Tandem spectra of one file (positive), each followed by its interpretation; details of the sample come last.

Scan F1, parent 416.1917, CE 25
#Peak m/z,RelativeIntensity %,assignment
85.0285,6,C4H5O2+
89.0599,14,C4H9O2+
113.0234,4,C5H5O3+
117.0910,7,C6H13O2+
131.0339,4,C5H7O4+
133.0860,10,C6H13O3+
141.0185,8,C6H5O4+
147.0804,8,C10H11O+
159.0288,7,C6H7O5+
159.1170,100,C12H15+
163.0756,3,
187.1118,7,C13H15O+
194.1176,3,
205.1222,21,C13H17O2+
222.1129,5,C12H16NO3+
240.1233,9,C12H18NO4+
343.3253,3,
363.1446,13,C19H23O7+ (loss of 2 H2O + NH3)
Interpretation: C19H30NO9+; most likely C19H26O9 as [M+NH4]+. No structure assigned. (p = 0.95).

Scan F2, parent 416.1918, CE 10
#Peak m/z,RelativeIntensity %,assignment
89.0596,7,C4H9O2+
89.8895,6,
96.0797,7,
133.0859,8,C6H13O3+
147.0804,16,C10H11O+
159.1169,46,C12H15+
162.9023,6,
178.2269,11,
187.1117,30,C13H15O+
189.2224,7,
205.1223,87,C13H17O2+
300.7270,6,
345.1323,10,
355.3674,6,
363.1438,100,C19H23O7+ (loss of 2 H2O + NH3)
399.2582,25,
407.4147,6,
416.1953,27,precursor
Interpretation: C19H30NO9+; most likely C19H26O9 as [M+NH4]+. No structure assigned. (p = 0.93).

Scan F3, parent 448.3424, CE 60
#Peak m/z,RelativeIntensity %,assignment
51.0544,1,
54.0378,1,
56.9648,2,
68.9256,1,
81.0697,3,C6H9+
84.0805,2,C5H10N+
85.0285,8,C4H5O2+
91.0540,4,C7H7+
96.0803,2,C6H10N+
114.0914,33,C6H12NO+
119.0853,2,C9H11+
174.1284,2,C12H16N+
199.0624,2,
233.8911,2,
269.1908,2,
401.1098,2,
439.1721,2,
448.3417,100,precursor
Interpretation: The ion is C27H46NO4+. (p = 0.97).

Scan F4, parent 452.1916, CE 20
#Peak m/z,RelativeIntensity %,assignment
178.2279,3,
276.1592,100,C16H22NO3+
319.0621,3,
452.1914,11,precursor
Interpretation: The ion is C22H30NO9+. Another ion of the same compound would help confirm this. (p = 0.97).

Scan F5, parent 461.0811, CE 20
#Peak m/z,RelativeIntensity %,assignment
72.0804,6,C4H10N+
178.0317,67,
179.0353,4,
223.0896,5,C11H15N2OS+
245.0716,10,
336.0662,3,
363.1132,5,
381.1241,86,C19H22N2NaO3S+ (loss of SO3)
382.1274,13,
416.0229,9,C17H15NNaO6S2+ (loss of C2H7N)
461.0810,100,precursor
Interpretation: C19H22N2NaO6S2+; most likely C19H22N2O6S2 as [M+Na]+. No structure assigned. Likely class: Benzothiazepines. (p = 0.97).

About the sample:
Species named by the depositors: Homo sapiens
Project: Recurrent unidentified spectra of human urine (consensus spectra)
